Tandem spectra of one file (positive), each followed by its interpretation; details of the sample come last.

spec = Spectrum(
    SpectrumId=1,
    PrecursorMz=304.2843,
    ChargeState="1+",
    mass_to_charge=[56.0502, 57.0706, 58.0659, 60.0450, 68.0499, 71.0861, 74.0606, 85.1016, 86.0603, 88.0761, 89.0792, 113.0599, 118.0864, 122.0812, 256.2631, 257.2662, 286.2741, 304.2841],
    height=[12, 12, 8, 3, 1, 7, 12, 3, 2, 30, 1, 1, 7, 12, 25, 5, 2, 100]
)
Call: The ion is C17H38NO3+. Likely class: Organonitrogen compounds. (p = 0.98). Observed at 166 s.
Peak formulas, by exact mass: 56.0502 C3H6N+; 57.0706 C4H9+; 58.0659 C3H8N+; 60.0450 C2H6NO+; 68.0499 C4H6N+; 71.0861 C5H11+; 74.0606 C3H8NO+; 85.1016 C6H13+; 86.0603 C4H8NO+; 88.0761 C4H10NO+; 113.0599 C6H9O2+; 118.0864 C5H12NO2+; 122.0812 C4H12NO3+; 256.2631 C16H34NO+; 286.2741 C17H36NO2+; 304.2841 C17H38NO3+ precursor

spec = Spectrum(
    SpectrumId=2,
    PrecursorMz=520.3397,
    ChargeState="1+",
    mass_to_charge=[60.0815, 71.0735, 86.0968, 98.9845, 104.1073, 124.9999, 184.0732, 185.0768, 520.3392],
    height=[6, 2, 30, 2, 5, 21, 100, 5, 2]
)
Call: Level 3: LPC 18:2 | C26H50NO7P | [M+H]+. Observed at 172 s.
Peak formulas, by exact mass: 60.0815 C3H10N+; 86.0968 C5H12N+; 104.1073 C5H14NO+; 124.9999 C2H6O4P+; 184.0732 C5H15NO4P+; 520.3392 C26H51NO7P+ precursor

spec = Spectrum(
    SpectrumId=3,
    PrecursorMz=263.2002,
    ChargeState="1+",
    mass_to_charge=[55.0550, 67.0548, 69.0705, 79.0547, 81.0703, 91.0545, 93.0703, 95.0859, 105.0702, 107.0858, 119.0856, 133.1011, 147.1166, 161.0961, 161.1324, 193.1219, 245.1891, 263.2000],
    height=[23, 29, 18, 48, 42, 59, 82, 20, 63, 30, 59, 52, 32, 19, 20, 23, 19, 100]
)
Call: The ion is C17H27O2+. (p = 1.00). Observed at 173 s.
Peak formulas, by exact mass: 55.0550 C4H7+; 67.0548 C5H7+; 69.0705 C5H9+; 79.0547 C6H7+; 81.0703 C6H9+; 91.0545 C7H7+; 93.0703 C7H9+; 95.0859 C7H11+; 105.0702 C8H9+; 107.0858 C8H11+; 119.0856 C9H11+; 133.1011 C10H13+; 147.1166 C11H15+; 161.0961 C11H13O+; 161.1324 C12H17+; 193.1219 C12H17O2+; 263.2000 C17H27O2+ precursor

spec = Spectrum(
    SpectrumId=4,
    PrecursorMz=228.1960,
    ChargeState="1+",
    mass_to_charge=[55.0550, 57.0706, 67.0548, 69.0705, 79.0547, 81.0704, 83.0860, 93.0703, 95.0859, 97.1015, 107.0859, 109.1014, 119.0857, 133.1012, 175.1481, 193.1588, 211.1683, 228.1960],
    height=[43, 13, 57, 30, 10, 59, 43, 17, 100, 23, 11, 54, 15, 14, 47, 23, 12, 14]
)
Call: The ion is C13H26NO2+. (p = 1.00). Observed at 162 s.
Peak formulas, by exact mass: 55.0550 C4H7+; 57.0706 C4H9+; 67.0548 C5H7+; 69.0705 C5H9+; 79.0547 C6H7+; 81.0704 C6H9+; 83.0860 C6H11+; 93.0703 C7H9+; 95.0859 C7H11+; 97.1015 C7H13+; 107.0859 C8H11+; 109.1014 C8H13+; 119.0857 C9H11+; 133.1012 C10H13+; 175.1481 C13H19+; 193.1588 C13H21O+; 228.1960 C13H26NO2+ precursor

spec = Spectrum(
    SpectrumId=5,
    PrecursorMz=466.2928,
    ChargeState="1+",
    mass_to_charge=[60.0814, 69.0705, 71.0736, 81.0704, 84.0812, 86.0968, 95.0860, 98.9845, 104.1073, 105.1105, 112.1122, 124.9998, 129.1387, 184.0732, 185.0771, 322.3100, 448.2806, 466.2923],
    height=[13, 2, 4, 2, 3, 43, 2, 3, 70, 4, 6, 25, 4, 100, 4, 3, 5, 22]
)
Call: LPC 14:1, C22H44NO7P, [M+H]+; lysophosphatidylcholine by its class-specific fragments. Double-bond position and branching are not determined. Observed at 167 s.
Peak formulas, by exact mass: 60.0814 C3H10N+; 86.0968 C5H12N+; 104.1073 C5H14NO+; 112.1122 C7H14N+; 124.9998 C2H6O4P+; 184.0732 C5H15NO4P+; 466.2923 C22H45NO7P+ precursor

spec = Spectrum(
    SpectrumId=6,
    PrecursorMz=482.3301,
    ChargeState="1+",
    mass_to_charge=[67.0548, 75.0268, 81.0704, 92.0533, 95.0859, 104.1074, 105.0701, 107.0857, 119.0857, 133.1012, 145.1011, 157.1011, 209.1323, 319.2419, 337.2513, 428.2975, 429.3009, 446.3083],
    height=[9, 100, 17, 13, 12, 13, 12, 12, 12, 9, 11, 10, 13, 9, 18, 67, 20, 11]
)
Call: Likely formula C27H47NO4S ([M+H]+, ion C27H48NO4S+). Likely class: Steroids and steroid derivatives. (p = 0.96). Observed at 165 s.
Peak formulas, by exact mass: 67.0548 C5H7+; 75.0268 C3H7S+; 81.0704 C6H9+; 92.0533 C3H10NS+; 95.0859 C7H11+; 104.1074 C5H14NO+; 105.0701 C8H9+; 107.0857 C8H11+; 119.0857 C9H11+; 133.1012 C10H13+; 145.1011 C11H13+; 157.1011 C12H13+; 209.1323 C16H17+; 319.2419 C24H31+; 428.2975 C27H42NOS+; 446.3083 C27H44NO2S+
Ranked candidates for C27H47NO4S [M+H]+: CSCCNC(=O)CCC(C)C1CCC2C3C(O)CC4CC(O)CCC4(C)C3CC(O)C12C 0.45; CSCCNC(=O)CCC(C)C1CCC2C3C(O)C(O)C4CC(O)CCC4(C)C3CCC12C 0.14; CSCCNC(=O)CCC(C)C1C(O)CC2C3C(O)CC4CC(O)CCC4(C)C3CCC21C (in silico) 0.03; other 0.38

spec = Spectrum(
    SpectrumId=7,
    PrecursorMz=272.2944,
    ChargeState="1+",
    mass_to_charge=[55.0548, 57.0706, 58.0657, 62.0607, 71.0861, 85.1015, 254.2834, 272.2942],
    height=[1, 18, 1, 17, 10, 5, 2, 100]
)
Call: Likely formula C17H37NO ([M+H]+, ion C17H38NO+). (p = 0.99). Observed at 172 s.
Peak formulas, by exact mass: 57.0706 C4H9+; 62.0607 C2H8NO+; 71.0861 C5H11+; 85.1015 C6H13+; 272.2942 C17H38NO+ precursor
Ranked candidates for C17H37NO [M+H]+: CCCCCCCCCCCCCC(C)NCCO (in silico) 0.12; 2-pentadecoxyethanamine, CCCCCCCCCCCCCCCOCCN 0.10; other 0.78

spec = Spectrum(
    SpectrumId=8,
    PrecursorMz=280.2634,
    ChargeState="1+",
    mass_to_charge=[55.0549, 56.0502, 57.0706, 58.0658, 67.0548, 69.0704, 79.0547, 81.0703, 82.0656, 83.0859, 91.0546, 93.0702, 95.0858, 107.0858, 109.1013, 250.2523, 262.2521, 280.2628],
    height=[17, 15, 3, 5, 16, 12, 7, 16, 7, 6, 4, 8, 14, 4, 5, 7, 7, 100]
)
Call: The ion is C18H34NO+. (p = 0.99). Observed at 167 s.
Peak formulas, by exact mass: 55.0549 C4H7+; 56.0502 C3H6N+; 57.0706 C4H9+; 58.0658 C3H8N+; 67.0548 C5H7+; 69.0704 C5H9+; 79.0547 C6H7+; 81.0703 C6H9+; 82.0656 C5H8N+; 83.0859 C6H11+; 91.0546 C7H7+; 93.0702 C7H9+; 95.0858 C7H11+; 107.0858 C8H11+; 109.1013 C8H13+; 280.2628 C18H34NO+ precursor

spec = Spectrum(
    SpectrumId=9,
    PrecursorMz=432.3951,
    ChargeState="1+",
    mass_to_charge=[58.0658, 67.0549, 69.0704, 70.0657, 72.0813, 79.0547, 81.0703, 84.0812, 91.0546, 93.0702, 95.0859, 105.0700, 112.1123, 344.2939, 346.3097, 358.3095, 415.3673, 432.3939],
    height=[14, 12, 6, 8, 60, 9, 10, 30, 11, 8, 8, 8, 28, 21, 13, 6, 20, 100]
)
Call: Likely formula C27H49N3O ([M+H]+, ion C27H50N3O+). Likely class: Carboxylic acids and derivatives. (p = 0.99). Observed at 163 s.
Peak formulas, by exact mass: 58.0658 C3H8N+; 67.0549 C5H7+; 69.0704 C5H9+; 70.0657 C4H8N+; 72.0813 C4H10N+; 79.0547 C6H7+; 81.0703 C6H9+; 84.0812 C5H10N+; 91.0546 C7H7+; 93.0702 C7H9+; 95.0859 C7H11+; 105.0700 C8H9+; 112.1123 C7H14N+; 346.3097 C23H40NO+; 415.3673 C27H47N2O+; 432.3939 C27H50N3O+ precursor

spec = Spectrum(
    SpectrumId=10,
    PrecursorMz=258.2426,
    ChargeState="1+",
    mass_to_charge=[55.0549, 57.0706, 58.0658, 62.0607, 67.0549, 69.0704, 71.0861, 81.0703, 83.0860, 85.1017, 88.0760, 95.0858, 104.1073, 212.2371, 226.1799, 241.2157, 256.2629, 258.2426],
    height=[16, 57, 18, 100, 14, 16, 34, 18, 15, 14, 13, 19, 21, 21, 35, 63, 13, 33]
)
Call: NAE 13:0, C15H31NO2, [M+H]+; N-acylethanolamine by its class-specific fragments. Observed at 168 s.
Peak formulas, by exact mass: 55.0549 C4H7+; 57.0706 C4H9+; 58.0658 C3H8N+; 62.0607 C2H8NO+; 67.0549 C5H7+; 69.0704 C5H9+; 71.0861 C5H11+; 81.0703 C6H9+; 83.0860 C6H11+; 85.1017 C6H13+; 88.0760 C4H10NO+; 95.0858 C7H11+; 212.2371 C14H30N+; 241.2157 C15H29O2+; 258.2426 C15H32NO2+ precursor

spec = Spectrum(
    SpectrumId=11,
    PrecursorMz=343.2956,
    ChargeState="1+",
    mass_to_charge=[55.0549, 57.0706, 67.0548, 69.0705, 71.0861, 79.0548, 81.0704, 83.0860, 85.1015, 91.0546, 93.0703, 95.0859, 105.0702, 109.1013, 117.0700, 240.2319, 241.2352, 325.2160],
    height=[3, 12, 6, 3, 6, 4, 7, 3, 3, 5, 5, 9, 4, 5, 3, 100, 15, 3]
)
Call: C19H38N2O3, [M+H]+: Lauramidopropyl betaine or an isomer (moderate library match). CCCCCCCCCCCC(=O)NCCC[N+](C)(C)CC(=O)[O-] Chain, branch and double-bond positions are not determined. Belongs to Organic acids and derivatives / Carboxylic acids and derivatives. Observed at 162 s.
Peak formulas, by exact mass: 57.0706 C4H9+; 67.0548 C5H7+; 71.0861 C5H11+; 81.0704 C6H9+; 83.0860 C6H11+; 85.1015 C6H13+; 95.0859 C7H11+; 109.1013 C8H13+; 240.2319 C15H30NO+

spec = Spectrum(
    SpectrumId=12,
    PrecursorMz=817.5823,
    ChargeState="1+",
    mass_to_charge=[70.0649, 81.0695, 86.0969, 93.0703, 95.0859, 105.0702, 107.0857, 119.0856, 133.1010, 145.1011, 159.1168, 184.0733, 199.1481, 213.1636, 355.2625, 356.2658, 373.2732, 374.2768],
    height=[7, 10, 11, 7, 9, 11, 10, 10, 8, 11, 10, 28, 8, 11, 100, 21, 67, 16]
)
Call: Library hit: cholic acid; C24H40O5; [2M+H]+; CC(CCC(=O)O)C1CCC2C3C(O)CC4CC(O)CCC4(C)C3CC(O)C12C. Class: Steroids and steroid derivatives. Observed at 163 s.
Peak formulas, by exact mass: 81.0695 C6H9+; 93.0703 C7H9+; 95.0859 C7H11+; 105.0702 C8H9+; 107.0857 C8H11+; 119.0856 C9H11+; 133.1010 C10H13+; 145.1011 C11H13+; 159.1168 C12H15+; 199.1481 C15H19+; 213.1636 C16H21+; 355.2625 C24H35O2+; 373.2732 C24H37O3+

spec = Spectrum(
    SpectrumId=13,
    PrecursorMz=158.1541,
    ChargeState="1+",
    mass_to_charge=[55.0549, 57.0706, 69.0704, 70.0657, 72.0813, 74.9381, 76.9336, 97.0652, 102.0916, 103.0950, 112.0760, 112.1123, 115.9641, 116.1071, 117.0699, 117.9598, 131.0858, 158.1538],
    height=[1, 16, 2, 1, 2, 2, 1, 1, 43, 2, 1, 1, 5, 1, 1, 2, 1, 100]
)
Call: Likely formula C9H19NO ([M+H]+, ion C9H20NO+). (p = 0.94). Observed at 164 s.
Peak formulas, by exact mass: 57.0706 C4H9+; 69.0704 C5H9+; 72.0813 C4H10N+; 102.0916 C5H12NO+; 158.1538 C9H20NO+ precursor

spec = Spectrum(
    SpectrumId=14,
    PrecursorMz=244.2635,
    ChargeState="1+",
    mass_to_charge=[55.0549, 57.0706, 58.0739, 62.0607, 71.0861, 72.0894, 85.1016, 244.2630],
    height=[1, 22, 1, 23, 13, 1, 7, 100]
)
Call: The ion is C15H34NO+. (p = 1.00). Observed at 164 s.
Peak formulas, by exact mass: 57.0706 C4H9+; 62.0607 C2H8NO+; 71.0861 C5H11+; 85.1016 C6H13+; 244.2630 C15H34NO+ precursor

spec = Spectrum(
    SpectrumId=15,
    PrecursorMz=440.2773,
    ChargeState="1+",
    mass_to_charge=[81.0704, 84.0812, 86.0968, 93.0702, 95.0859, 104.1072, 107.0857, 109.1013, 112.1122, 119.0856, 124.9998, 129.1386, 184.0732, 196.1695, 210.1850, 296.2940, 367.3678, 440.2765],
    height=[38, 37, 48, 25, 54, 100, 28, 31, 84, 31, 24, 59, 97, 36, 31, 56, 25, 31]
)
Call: [M+H]+ of LPC 12:0, C20H42NO7P (rule-based lipid annotation). Observed at 164 s.
Peak formulas, by exact mass: 81.0704 C6H9+; 84.0812 C5H10N+; 86.0968 C5H12N+; 93.0702 C7H9+; 95.0859 C7H11+; 104.1072 C5H14NO+; 107.0857 C8H11+; 109.1013 C8H13+; 112.1122 C7H14N+; 119.0856 C9H11+; 124.9998 C2H6O4P+; 184.0732 C5H15NO4P+; 196.1695 C12H22NO+; 210.1850 C13H24NO+; 440.2765 C20H43NO7P+ precursor

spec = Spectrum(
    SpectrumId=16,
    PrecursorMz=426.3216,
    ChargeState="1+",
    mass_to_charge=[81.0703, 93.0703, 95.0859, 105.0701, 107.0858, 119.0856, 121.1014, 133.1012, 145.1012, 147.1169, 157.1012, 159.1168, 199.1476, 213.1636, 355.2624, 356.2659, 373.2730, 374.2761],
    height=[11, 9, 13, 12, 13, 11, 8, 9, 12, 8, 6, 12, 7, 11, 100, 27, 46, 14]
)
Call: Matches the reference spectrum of cholic acid. Formula C24H40O5, ion [M+NH4]+, structure CC(CCC(=O)O)C1CCC2C3C(O)CC4CC(O)CCC4(C)C3CC(O)C12C. Class: Lipids and lipid-like molecules > Steroids and steroid derivatives. Observed at 162 s.
Peak formulas, by exact mass: 81.0703 C6H9+; 93.0703 C7H9+; 95.0859 C7H11+; 105.0701 C8H9+; 107.0858 C8H11+; 119.0856 C9H11+; 121.1014 C9H13+; 133.1012 C10H13+; 145.1012 C11H13+; 147.1169 C11H15+; 157.1012 C12H13+; 159.1168 C12H15+; 213.1636 C16H21+; 355.2624 C24H35O2+; 373.2730 C24H37O3+

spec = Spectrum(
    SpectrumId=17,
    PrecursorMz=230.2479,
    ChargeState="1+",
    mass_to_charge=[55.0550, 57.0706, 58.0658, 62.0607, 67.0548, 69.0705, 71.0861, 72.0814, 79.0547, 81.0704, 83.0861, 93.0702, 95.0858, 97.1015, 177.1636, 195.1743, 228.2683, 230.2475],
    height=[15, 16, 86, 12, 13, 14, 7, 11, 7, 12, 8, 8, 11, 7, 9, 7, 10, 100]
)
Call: The ion is C14H32NO+. (p = 1.00). Observed at 168 s.
Peak formulas, by exact mass: 55.0550 C4H7+; 57.0706 C4H9+; 58.0658 C3H8N+; 62.0607 C2H8NO+; 67.0548 C5H7+; 69.0705 C5H9+; 71.0861 C5H11+; 72.0814 C4H10N+; 81.0704 C6H9+; 83.0861 C6H11+; 95.0858 C7H11+; 97.1015 C7H13+; 230.2475 C14H32NO+ precursor
Ranked candidates for C14H28O [M+NH4]+: Tetradecanal, CCCCCCCCCCCCCC=O 0.18; other 0.82

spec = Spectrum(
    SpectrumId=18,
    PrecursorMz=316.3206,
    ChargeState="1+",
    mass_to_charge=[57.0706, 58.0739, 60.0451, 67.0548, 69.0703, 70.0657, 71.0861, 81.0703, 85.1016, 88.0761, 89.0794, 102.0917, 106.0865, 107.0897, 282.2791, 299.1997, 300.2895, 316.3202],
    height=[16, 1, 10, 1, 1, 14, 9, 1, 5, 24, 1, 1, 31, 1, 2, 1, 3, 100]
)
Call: The ion is C19H42NO2+. (p = 1.00). Observed at 171 s.
Peak formulas, by exact mass: 57.0706 C4H9+; 71.0861 C5H11+; 85.1016 C6H13+; 282.2791 C18H36NO+; 300.2895 C18H38NO2+; 316.3202 C19H42NO2+ precursor

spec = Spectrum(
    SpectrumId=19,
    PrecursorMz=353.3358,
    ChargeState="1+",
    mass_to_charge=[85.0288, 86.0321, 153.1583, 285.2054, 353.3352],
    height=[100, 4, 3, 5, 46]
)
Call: Unassigned. Observed at 165 s.

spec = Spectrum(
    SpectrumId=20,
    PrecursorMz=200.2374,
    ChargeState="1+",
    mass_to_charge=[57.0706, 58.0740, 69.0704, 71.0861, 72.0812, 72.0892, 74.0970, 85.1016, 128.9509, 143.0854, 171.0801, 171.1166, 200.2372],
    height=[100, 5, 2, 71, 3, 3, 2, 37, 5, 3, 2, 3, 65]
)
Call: The ion is C13H30N+. Likely class: Organonitrogen compounds. (p = 1.00). Observed at 166 s.
Peak formulas, by exact mass: 57.0706 C4H9+; 71.0861 C5H11+; 85.1016 C6H13+; 200.2372 C13H30N+ precursor

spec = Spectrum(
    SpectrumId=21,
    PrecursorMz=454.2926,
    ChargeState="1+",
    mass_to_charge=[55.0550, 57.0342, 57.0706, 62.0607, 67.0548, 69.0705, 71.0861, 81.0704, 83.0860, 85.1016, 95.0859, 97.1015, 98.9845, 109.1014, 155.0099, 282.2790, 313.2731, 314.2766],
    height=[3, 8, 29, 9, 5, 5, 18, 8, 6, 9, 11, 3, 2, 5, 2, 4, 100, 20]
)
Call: lysophosphatidylethanolamine; LPE 16:0; C21H44NO7P; [M+H]+. Observed at 174 s.
Peak formulas, by exact mass: 57.0342 C3H5O+; 57.0706 C4H9+; 62.0607 C2H8NO+; 67.0548 C5H7+; 69.0705 C5H9+; 71.0861 C5H11+; 81.0704 C6H9+; 83.0860 C6H11+; 85.1016 C6H13+; 95.0859 C7H11+; 109.1014 C8H13+; 282.2790 C18H36NO+; 313.2731 C19H37O3+

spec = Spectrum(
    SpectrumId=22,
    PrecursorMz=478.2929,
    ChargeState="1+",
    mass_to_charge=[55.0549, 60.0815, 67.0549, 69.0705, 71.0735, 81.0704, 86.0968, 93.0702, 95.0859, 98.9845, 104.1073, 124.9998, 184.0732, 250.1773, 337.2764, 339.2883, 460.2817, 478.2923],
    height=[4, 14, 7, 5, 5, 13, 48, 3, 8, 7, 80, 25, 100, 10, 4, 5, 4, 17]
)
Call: lysophosphatidylcholine; LPC 15:2; C23H44NO7P; [M+H]+. Observed at 168 s.
Peak formulas, by exact mass: 60.0815 C3H10N+; 67.0549 C5H7+; 69.0705 C5H9+; 81.0704 C6H9+; 86.0968 C5H12N+; 95.0859 C7H11+; 98.9845 H4O4P+; 104.1073 C5H14NO+; 124.9998 C2H6O4P+; 184.0732 C5H15NO4P+; 478.2923 C23H45NO7P+ precursor

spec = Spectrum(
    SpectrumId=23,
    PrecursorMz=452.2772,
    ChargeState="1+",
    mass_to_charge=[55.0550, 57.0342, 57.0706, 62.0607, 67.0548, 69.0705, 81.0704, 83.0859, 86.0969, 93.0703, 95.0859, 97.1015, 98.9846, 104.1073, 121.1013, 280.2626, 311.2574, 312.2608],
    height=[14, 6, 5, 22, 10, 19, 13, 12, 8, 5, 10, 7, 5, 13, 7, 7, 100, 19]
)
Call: lysophosphatidylethanolamine; LPE 16:1; C21H42NO7P; [M+H]+. The chain is known only by its carbons and double bonds. Observed at 170 s.
Peak formulas, by exact mass: 55.0550 C4H7+; 57.0342 C3H5O+; 57.0706 C4H9+; 62.0607 C2H8NO+; 67.0548 C5H7+; 69.0705 C5H9+; 81.0704 C6H9+; 83.0859 C6H11+; 93.0703 C7H9+; 95.0859 C7H11+; 97.1015 C7H13+; 98.9846 H4O4P+; 121.1013 C9H13+; 311.2574 C19H35O3+

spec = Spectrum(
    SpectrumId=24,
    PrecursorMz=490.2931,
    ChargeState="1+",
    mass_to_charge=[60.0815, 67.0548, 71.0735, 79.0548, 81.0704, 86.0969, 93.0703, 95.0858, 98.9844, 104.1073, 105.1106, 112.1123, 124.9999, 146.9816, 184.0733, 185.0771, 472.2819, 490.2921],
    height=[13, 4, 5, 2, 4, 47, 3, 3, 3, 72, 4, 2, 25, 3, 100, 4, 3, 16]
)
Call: Level 3: C22H46NO7P | [M+Na]+ | LPC 14:0 or isomer. Class: lysophosphatidylcholine. Observed at 167 s.
Peak formulas, by exact mass: 60.0815 C3H10N+; 81.0704 C6H9+; 86.0969 C5H12N+; 95.0858 C7H11+; 104.1073 C5H14NO+; 146.9816 C2H5NaO4P+; 490.2921 C22H46NNaO7P+ precursor

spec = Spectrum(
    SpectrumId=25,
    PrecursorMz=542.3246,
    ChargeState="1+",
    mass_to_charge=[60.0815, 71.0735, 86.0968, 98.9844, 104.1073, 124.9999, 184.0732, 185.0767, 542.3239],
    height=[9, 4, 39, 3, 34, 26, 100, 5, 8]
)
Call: The ion is C26H50NNaO7P+. This ion alone may not settle the call. (p = 0.93). Observed at 170 s.
Peak formulas, by exact mass: 60.0815 C3H10N+; 86.0968 C5H12N+; 104.1073 C5H14NO+; 542.3239 C26H50NNaO7P+ precursor

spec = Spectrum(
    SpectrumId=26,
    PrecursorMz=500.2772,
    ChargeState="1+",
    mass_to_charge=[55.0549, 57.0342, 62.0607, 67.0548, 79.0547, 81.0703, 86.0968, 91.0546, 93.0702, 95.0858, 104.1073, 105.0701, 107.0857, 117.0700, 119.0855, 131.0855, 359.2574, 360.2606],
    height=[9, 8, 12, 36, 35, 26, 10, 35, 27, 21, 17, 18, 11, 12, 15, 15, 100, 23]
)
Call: Lipid: LPE 20:5 (C25H42NO7P, [M+H]+). Observed at 170 s.
Peak formulas, by exact mass: 55.0549 C4H7+; 57.0342 C3H5O+; 62.0607 C2H8NO+; 67.0548 C5H7+; 79.0547 C6H7+; 81.0703 C6H9+; 91.0546 C7H7+; 93.0702 C7H9+; 95.0858 C7H11+; 105.0701 C8H9+; 107.0857 C8H11+; 117.0700 C9H9+; 119.0855 C9H11+; 131.0855 C10H11+; 359.2574 C23H35O3+

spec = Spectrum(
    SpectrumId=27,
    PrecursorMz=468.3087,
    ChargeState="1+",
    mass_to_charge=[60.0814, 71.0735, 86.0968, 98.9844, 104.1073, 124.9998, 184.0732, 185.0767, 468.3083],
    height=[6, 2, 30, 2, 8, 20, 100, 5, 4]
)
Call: Fragments are those of a lysophosphatidylcholine. Mass fits LPC 14:0, C22H46NO7P, as [M+H]+. Observed at 168 s.
Peak formulas, by exact mass: 60.0814 C3H10N+; 86.0968 C5H12N+; 104.1073 C5H14NO+; 124.9998 C2H6O4P+; 184.0732 C5H15NO4P+; 468.3083 C22H47NO7P+ precursor

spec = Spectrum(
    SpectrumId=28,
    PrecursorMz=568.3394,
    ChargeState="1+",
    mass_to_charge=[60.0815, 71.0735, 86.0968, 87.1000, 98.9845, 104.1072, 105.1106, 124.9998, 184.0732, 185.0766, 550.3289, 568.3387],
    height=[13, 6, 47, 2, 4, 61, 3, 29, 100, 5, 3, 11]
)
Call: LPC 22:6, C30H50NO7P, [M+H]+; lysophosphatidylcholine by its class-specific fragments. Observed at 173 s.
Peak formulas, by exact mass: 60.0815 C3H10N+; 86.0968 C5H12N+; 98.9845 H4O4P+; 104.1072 C5H14NO+; 124.9998 C2H6O4P+; 184.0732 C5H15NO4P+; 568.3387 C30H51NO7P+ precursor

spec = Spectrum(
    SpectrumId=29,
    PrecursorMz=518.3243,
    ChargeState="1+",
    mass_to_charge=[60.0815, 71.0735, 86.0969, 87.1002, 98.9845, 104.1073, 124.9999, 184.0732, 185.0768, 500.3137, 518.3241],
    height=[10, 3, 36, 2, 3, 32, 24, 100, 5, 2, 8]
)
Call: LPC 18:3, C26H48NO7P, [M+H]+; lysophosphatidylcholine by its class-specific fragments. Observed at 169 s.
Peak formulas, by exact mass: 60.0815 C3H10N+; 86.0969 C5H12N+; 104.1073 C5H14NO+; 124.9999 C2H6O4P+; 184.0732 C5H15NO4P+; 518.3241 C26H49NO7P+ precursor

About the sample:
Sample origin: Mus musculus
Acquired on: Q Exactive Plus
Run details: time: 10 days of treatment; intestine segment position: B; health: acute Chagas disease (T. cruzi infected); material: large intestine tissue; treatment: benznidazole
Dataset: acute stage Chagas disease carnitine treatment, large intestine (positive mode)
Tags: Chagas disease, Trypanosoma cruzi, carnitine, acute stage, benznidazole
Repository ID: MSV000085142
